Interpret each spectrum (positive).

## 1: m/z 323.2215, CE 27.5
large | 67.0549 [C5H7+],95.0494 [C6H7O+],99.0807 [C6H11O+]
medium | 55.0550 [C4H7+],57.0343 [C3H5O+],69.0705 [C5H9+],71.0498 [C4H7O+],79.0547 [C6H7+],81.0704 [C6H9+],85.0654 [C5H9O+],91.0545 [C7H7+],93.0703 [C7H9+],95.0859 [C7H11+],105.0702 [C8H9+],107.0856 [C8H11+],109.0651 [C7H9O+],116.9863,119.0854 [C9H11+],131.0855 [C10H11+ (C9H20O4 lost)],135.0801 [C9H11O+ (C10H20O3 lost)],273.1844 [C18H25O2+ (CH6O2 lost)],277.0069,291.1942
small | 55.0186 [C3H3O+],59.0499 [C3H7O+],98.9756,107.0493 [C7H7O+],117.0698 [C9H9+],121.1011 [C9H13+],123.0803 [C8H11O+],127.0752 [C7H11O2+ (C12H20O2 lost)],129.0698 [C10H9+ (C9H22O4 lost)],133.1008 [C10H13+ (C9H18O4 lost)],145.1010 [C11H13+ (C8H18O4 lost)],161.0957 [C11H13O+ (C8H18O3 lost)],305.2111 [C19H29O3+ (H2O lost)]
Assignment: Composition C19H31O4+; not identified further.

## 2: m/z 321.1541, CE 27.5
large | 95.0858 [C7H11+],141.0908 [C8H13O2+ (C6H12O6 lost)]
medium | 55.0550 [C4H7+],67.0549 [C5H7+],69.0705 [C5H9+],81.0704 [C6H9+],83.0497 [C5H7O+],83.0860 [C6H11+],97.0652 [C6H9O+],99.0807 [C6H11O+],115.0754 [C6H11O2+],123.0805 [C8H11O+ (C6H14O7 lost)],129.0911 [C7H13O2+ (C7H12O6 lost)],159.1013 [C8H15O3+ (C6H10O5 lost)]
small | 69.0342 [C4H5O+],85.0288 [C4H5O2+],87.0808,93.0703,111.0808 [C7H11O+],113.0962
Assignment: Composition C14H25O8+; not identified further.

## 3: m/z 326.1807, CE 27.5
large | 72.0814
medium | 118.0863
small | 55.0550 [C4H7+],85.0290 [C4H5O2+]
Assignment: Level 4: C13H28NO8+.

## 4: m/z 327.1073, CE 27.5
large | 147.0439 [C9H7O2+ (C6H12O6 lost)]
medium | 91.0546 [C7H7+],119.0492 [C8H7O+]
small | 182.0493,208.0285
Assignment: Ion C15H19O8+, likely [M+H]+ of C15H18O8; structure open.

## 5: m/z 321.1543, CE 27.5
large | 55.0551 [C4H7+],69.0706 [C5H9+],95.0859 [C7H11+],141.0908 [C8H13O2+ (C6H12O6 lost)]
medium | 57.0343 [C3H5O+],67.0550 [C5H7+],83.0497 [C5H7O+],88.0398,97.1014 [C7H13+],104.0533,113.0963 [C7H13O+],123.0805 [C8H11O+ (C6H14O7 lost)],159.1015 [C8H15O3+ (C6H10O5 lost)]
small | 56.0503,61.0115,69.0340 [C4H5O+],85.0289 [C4H5O2+],93.0701 [C7H9+],97.0287 [C5H5O2+],97.0650,98.0604,102.0551,147.0435 [C9H7O2+ (C5H18O6 lost)],148.0600
Assignment: Composition C14H25O8+; not identified further.

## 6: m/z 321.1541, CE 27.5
large | 55.0550 [C4H7+],69.0705 [C5H9+],95.0858 [C7H11+],113.0712,141.0908 [C8H13O2+ (C6H12O6 lost)]
medium | 57.0342 [C3H5O+],61.0112,83.0496 [C5H7O+],85.0288 [C4H5O2+],97.1014 [C7H13+],113.0962 [C7H13O+],114.0744,123.0801 [C8H11O+ (C6H14O7 lost)],145.0281 [C9H5O2+ (C5H20O6 lost)],159.1013 [C8H15O3+ (C6H10O5 lost)],177.0544
small | 56.0501,67.0549 [C5H7+],68.0501,69.0340 [C4H5O+],81.0702,86.0968,97.0287 [C5H5O2+],97.0649,98.9755,117.0335 [C8H5O+],161.0738,237.0273
Assignment: Composition C14H25O8+; not identified further.

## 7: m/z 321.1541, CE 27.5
large | 95.0859 [C7H11+],123.0804 [C8H11O+ (C6H14O7 lost)],141.0908 [C8H13O2+ (C6H12O6 lost)],159.1014 [C8H15O3+ (C6H10O5 lost)]
medium | 67.0549 [C5H7+],69.0705 [C5H9+],81.0703 [C6H9+],85.0289 [C4H5O2+],97.0651 [C6H9O+],99.0807 [C6H11O+],113.0963 [C7H13O+],115.0754 [C6H11O2+]
small | 55.0550 [C4H7+],83.0496 [C5H7O+],83.0861 [C6H11+],93.0701,97.0287 [C5H5O2+],129.0910 [C7H13O2+ (C7H12O6 lost)]
Assignment: Composition C14H25O8+; not identified further.

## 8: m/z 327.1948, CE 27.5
large | 105.0701 [C8H9+],309.1839,327.1945 [C21H27O3+ (precursor)]
medium | 55.0550 [C4H7+],67.0549 [C5H7+],69.0342 [C4H5O+],69.0705 [C5H9+],79.0547 [C6H7+],81.0703 [C6H9+],91.0546 [C7H7+],93.0702 [C7H9+],95.0495 [C6H7O+],95.0858 [C7H11+],97.0650 [C6H9O+],107.0856 [C8H11+],109.0648 [C7H9O+],119.0856 [C9H11+],121.0650 [C8H9O+],123.0804 [C8H11O+],131.0854 [C10H11+ (C11H16O3 lost)],143.0855 [C11H11+ (C10H16O3 lost)],145.1010 [C11H13+ (C10H14O3 lost)],147.0804 [C10H11O+ (C11H16O2 lost)],155.0855 [C12H11+ (C9H16O3 lost)],157.1010 [C12H13+ (C9H14O3 lost)],159.1166 [C12H15+ (C9H12O3 lost)],161.0957 [C11H13O+ (C10H14O2 lost)],169.1009 [C13H13+ (C8H14O3 lost)],173.0961 [C12H13O+ (C9H14O2 lost)],183.1163 [C14H15+ (C7H12O3 lost)],193.1014 [C15H13+ (C6H14O3 lost)],209.1315,223.1479 [C17H19+ (C4H8O3 lost)],251.1426 [C18H19O+ (C3H8O2 lost)],267.1732,285.1846 [C19H25O2+ (C2H2O lost)]
Assignment: Composition C21H27O3+; not identified further.

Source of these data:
Species named by the depositors: Crataegus pinnatifida
Mass spectrometer: Q Exactive
Study: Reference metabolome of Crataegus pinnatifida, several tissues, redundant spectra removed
